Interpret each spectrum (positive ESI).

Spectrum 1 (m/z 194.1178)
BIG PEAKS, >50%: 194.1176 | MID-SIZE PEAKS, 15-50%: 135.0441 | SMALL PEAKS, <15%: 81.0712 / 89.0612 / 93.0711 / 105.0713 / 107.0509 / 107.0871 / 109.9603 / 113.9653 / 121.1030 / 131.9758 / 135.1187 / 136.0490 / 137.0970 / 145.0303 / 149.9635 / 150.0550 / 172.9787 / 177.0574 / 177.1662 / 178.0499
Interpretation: Ion formula C11H16NO2+; adduct and structure open. RT 3.6 min.

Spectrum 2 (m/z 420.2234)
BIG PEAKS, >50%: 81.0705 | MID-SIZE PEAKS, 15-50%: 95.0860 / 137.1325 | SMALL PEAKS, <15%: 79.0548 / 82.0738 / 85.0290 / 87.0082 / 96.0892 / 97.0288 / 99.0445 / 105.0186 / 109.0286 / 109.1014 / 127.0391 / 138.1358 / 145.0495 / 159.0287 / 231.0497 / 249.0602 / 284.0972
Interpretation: C19H34NO9+; most likely C19H30O9 as [M+NH4]+. No structure assigned. RT 3.6 min.
Candidates for C19H30O9 [M+NH4]+, with the chance of each: C=CC(C)(CCC=C(C)C)OC1OC(COC(=O)CC(=O)O)C(O)C(O)C1O (0.44) | CC(C)=CCCC(C)=CCOC1OC(COC(=O)CC(=O)O)C(O)C(O)C1O (0.33) | other (0.23)

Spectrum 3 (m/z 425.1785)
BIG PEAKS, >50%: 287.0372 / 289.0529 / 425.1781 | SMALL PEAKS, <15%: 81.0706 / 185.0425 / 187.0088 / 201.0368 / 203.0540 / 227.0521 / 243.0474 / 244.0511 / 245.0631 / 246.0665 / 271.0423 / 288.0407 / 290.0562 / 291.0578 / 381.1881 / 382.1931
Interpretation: C19H30NaO9+; most likely C19H30O9 as [M+Na]+. No structure assigned. RT 3.6 min.
Candidates for C19H30O9 [M+Na]+, with the chance of each: C=CC(C)(CCC=C(C)C)OC1OC(COC(=O)CC(=O)O)C(O)C(O)C1O (0.49) | CC(C)=CCCC(C)=CCOC1OC(COC(=O)CC(=O)O)C(O)C(O)C1O (0.18) | other (0.33)

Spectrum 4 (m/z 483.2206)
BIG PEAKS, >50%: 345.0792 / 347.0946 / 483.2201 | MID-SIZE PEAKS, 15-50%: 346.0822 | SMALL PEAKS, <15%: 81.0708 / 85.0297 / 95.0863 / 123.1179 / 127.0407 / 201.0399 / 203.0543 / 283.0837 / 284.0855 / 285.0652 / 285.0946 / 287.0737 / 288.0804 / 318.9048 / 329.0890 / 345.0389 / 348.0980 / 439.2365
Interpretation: C22H36NaO10+; most likely C22H36O10 as [M+Na]+. No structure assigned. RT 3.6 min.
Candidates for C22H36O10 [M+Na]+, with the chance of each: C=CC(C)(CCC=C(C)C)OC1OC(COC(=O)CC(C)(O)CC(=O)O)C(O)C(O)C1O (0.30) | other (0.70)

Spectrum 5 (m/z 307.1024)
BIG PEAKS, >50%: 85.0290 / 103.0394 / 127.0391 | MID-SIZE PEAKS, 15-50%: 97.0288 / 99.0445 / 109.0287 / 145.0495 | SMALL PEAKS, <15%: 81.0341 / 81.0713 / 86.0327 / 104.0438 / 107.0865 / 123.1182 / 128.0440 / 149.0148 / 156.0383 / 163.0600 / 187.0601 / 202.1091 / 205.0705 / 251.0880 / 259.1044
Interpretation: Ion formula C12H19O9+; adduct and structure open. RT 3.6 min.

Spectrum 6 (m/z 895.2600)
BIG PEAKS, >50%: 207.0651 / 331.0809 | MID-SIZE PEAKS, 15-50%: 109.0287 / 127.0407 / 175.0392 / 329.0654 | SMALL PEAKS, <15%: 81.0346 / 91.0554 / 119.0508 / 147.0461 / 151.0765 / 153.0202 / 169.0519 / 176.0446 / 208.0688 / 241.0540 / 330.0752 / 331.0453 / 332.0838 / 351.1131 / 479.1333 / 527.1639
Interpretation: Not annotated. RT 3.7 min.

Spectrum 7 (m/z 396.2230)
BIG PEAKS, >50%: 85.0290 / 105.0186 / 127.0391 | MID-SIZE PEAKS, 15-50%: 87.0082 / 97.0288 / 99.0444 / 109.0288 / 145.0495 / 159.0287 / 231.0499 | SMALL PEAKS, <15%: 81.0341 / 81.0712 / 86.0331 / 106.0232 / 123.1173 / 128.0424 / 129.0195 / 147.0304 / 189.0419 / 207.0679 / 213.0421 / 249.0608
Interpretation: C17H34NO9+; most likely C17H30O9 as [M+NH4]+. No structure assigned. Class: Fatty Acyls. RT 3.7 min.
Candidates for C17H30O9 [M+NH4]+, with the chance of each: CCCCCCCCOC1OC(COC(=O)CC(=O)O)C(O)C(O)C1O (in silico) (0.17) | other (0.83)

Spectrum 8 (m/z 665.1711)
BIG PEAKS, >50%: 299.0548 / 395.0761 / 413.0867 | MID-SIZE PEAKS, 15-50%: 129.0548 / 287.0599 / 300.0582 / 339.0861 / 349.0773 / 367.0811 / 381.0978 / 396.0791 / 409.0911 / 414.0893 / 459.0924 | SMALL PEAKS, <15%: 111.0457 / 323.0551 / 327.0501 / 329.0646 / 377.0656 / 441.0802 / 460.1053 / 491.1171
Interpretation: C30H33O17+; most likely C30H32O17 as [M+H]+. No structure assigned. RT 3.7 min.

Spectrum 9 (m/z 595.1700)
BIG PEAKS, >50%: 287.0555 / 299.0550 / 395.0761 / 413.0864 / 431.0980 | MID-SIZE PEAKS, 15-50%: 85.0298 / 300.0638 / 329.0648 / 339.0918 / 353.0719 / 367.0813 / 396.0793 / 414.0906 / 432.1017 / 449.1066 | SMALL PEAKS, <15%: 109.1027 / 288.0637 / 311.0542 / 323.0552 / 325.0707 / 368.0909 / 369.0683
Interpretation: No confident match or formula. RT 3.7 min.

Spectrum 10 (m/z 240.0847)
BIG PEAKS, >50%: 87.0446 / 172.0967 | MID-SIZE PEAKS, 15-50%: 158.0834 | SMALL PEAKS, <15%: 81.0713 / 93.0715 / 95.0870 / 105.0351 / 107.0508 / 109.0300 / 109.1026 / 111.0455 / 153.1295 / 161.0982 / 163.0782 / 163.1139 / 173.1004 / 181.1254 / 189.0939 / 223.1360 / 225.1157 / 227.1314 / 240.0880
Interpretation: C9H15NNaO5+; most likely C9H15NO5 as [M+Na]+. No structure assigned. Class: Carboxylic acids and derivatives. Another ion of the same compound would help confirm this. RT 3.8 min.

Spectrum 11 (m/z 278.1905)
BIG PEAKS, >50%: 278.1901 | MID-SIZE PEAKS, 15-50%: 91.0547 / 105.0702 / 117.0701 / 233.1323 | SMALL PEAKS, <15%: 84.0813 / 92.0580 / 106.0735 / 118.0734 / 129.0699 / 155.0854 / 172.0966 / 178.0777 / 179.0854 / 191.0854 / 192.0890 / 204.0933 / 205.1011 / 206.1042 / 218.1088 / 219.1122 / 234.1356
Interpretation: Ion formula C20H24N+; adduct and structure open. Class: Dibenzocycloheptenes. RT 3.8 min.

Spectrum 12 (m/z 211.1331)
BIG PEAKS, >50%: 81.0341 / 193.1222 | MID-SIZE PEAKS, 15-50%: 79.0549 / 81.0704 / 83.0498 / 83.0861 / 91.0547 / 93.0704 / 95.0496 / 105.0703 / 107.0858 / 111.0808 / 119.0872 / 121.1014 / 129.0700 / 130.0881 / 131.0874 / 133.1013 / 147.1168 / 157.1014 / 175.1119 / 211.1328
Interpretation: Ion formula C12H19O3+; adduct and structure open. RT 3.8 min.
Candidates for C12H18O3 [M+H]+, with the chance of each: 2-furan-octanoic acid, O=C(O)CCCCCCCc1ccco1 (0.30) | other (0.70)

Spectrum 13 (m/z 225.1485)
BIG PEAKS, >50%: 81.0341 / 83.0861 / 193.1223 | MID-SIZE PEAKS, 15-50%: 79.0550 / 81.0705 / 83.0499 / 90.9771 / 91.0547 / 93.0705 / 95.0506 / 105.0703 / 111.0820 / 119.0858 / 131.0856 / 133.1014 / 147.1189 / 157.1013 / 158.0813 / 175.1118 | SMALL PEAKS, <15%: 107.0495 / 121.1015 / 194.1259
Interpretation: C13H21O3+; most likely C13H20O3 as [M+H]+. No structure assigned. RT 3.8 min.
Candidates for C13H20O3 [M+H]+, with the chance of each: methyl 8-(furan-2-yl)octanoate, COC(=O)CCCCCCCc1ccco1 (0.35) | other (0.65)

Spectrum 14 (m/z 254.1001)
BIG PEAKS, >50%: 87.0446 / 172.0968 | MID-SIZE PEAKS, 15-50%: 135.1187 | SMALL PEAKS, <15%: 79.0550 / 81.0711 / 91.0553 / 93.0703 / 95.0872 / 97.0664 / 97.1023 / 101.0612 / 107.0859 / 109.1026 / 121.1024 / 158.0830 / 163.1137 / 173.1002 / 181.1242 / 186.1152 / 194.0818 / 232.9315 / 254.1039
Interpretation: C10H17NNaO5+; most likely C10H17NO5 as [M+Na]+. No structure assigned. Class: Carboxylic acids and derivatives. Another ion of the same compound would help confirm this. RT 3.9 min.

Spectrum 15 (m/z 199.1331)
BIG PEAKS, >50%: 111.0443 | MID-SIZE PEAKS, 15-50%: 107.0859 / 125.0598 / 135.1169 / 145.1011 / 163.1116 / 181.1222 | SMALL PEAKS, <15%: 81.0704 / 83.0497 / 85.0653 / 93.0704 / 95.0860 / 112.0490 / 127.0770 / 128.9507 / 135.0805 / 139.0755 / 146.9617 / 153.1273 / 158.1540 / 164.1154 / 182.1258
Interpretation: Ion formula C11H19O3+; adduct and structure open. RT 4.0 min.

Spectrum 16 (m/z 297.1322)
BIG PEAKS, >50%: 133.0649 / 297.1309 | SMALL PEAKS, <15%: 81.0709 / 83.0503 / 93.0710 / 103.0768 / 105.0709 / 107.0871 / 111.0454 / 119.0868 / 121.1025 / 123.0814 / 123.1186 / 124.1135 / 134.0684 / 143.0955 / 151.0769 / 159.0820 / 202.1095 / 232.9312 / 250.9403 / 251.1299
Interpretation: No confident match or formula. RT 4.1 min.

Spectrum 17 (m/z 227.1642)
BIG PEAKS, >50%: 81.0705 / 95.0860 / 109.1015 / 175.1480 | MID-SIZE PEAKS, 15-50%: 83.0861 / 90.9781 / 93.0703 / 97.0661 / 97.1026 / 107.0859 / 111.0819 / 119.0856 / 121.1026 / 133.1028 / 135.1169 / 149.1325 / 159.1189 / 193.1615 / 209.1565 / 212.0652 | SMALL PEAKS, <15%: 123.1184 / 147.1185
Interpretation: Ion formula C13H23O3+; adduct and structure open. RT 4.1 min.

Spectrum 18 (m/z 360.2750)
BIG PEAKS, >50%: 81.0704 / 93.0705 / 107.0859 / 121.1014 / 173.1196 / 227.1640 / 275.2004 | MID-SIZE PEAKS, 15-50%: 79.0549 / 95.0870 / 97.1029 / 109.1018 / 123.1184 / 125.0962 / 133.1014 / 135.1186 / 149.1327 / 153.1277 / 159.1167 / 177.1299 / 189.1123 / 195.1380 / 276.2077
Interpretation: Ion formula C19H38NO5+; adduct and structure open. RT 4.1 min.

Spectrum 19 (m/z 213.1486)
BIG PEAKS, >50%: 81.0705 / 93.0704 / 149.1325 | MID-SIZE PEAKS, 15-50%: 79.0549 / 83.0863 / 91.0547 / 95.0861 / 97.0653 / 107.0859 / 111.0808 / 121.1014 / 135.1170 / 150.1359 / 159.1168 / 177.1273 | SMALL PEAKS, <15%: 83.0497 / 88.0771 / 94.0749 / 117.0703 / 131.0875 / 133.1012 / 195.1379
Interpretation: Ion formula C12H21O3+; adduct and structure open. RT 4.2 min.

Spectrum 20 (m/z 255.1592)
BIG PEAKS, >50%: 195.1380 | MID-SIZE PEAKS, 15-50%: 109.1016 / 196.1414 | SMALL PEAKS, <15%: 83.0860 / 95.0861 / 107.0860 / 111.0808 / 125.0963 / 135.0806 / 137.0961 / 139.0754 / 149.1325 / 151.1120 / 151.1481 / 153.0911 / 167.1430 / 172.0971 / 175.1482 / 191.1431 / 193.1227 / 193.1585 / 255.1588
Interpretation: Ion formula C14H23O4+; adduct and structure open. RT 4.2 min.

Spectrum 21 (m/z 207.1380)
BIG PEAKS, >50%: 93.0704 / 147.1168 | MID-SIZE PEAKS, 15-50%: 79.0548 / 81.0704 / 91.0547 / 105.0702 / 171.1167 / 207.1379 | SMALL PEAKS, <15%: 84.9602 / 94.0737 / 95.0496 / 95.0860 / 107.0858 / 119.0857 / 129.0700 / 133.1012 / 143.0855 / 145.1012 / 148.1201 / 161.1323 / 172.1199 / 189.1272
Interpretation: Ion formula C13H19O2+; adduct and structure open. RT 4.3 min.

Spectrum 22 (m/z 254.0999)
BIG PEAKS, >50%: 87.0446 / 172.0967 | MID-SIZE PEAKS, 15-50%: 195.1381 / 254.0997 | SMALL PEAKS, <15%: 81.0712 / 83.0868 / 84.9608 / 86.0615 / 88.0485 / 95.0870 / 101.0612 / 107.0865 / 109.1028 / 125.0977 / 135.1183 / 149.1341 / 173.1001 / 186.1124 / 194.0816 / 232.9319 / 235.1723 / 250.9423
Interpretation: C10H17NNaO5+; most likely C10H17NO5 as [M+Na]+. No structure assigned. Class: Carboxylic acids and derivatives. Another ion of the same compound would help confirm this. RT 4.3 min.

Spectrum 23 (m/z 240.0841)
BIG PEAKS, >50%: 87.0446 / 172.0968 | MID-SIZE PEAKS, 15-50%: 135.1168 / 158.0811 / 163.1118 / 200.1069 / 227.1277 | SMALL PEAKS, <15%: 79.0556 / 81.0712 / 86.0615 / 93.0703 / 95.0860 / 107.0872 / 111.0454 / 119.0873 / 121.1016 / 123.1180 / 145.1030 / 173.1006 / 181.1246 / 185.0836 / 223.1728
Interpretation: C9H15NNaO5+; most likely C9H15NO5 as [M+Na]+. No structure assigned. Class: Carboxylic acids and derivatives. Another ion of the same compound would help confirm this. RT 4.3 min.

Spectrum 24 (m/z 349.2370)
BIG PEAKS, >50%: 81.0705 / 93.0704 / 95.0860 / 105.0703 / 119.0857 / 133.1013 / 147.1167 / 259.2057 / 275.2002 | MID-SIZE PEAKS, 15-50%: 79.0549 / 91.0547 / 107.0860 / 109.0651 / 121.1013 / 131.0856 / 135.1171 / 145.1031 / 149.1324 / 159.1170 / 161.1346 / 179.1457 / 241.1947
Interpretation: Ion formula C21H33O4+; adduct and structure open. RT 4.4 min.

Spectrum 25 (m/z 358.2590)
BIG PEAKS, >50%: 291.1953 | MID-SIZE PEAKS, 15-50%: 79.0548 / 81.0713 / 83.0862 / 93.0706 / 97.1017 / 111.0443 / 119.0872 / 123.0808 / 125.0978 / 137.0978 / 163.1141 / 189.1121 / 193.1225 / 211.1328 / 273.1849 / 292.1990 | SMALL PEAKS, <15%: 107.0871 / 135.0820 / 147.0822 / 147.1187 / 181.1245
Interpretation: C19H36NO5+; most likely C19H32O5 as [M+NH4]+. No structure assigned. RT 4.5 min.

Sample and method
Species: Zea mays
MS platform: Q-Exactive
Study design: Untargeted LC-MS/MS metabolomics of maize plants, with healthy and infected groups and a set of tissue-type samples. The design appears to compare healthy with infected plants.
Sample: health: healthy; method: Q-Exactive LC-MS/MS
Study: 3D-Maize I
Repository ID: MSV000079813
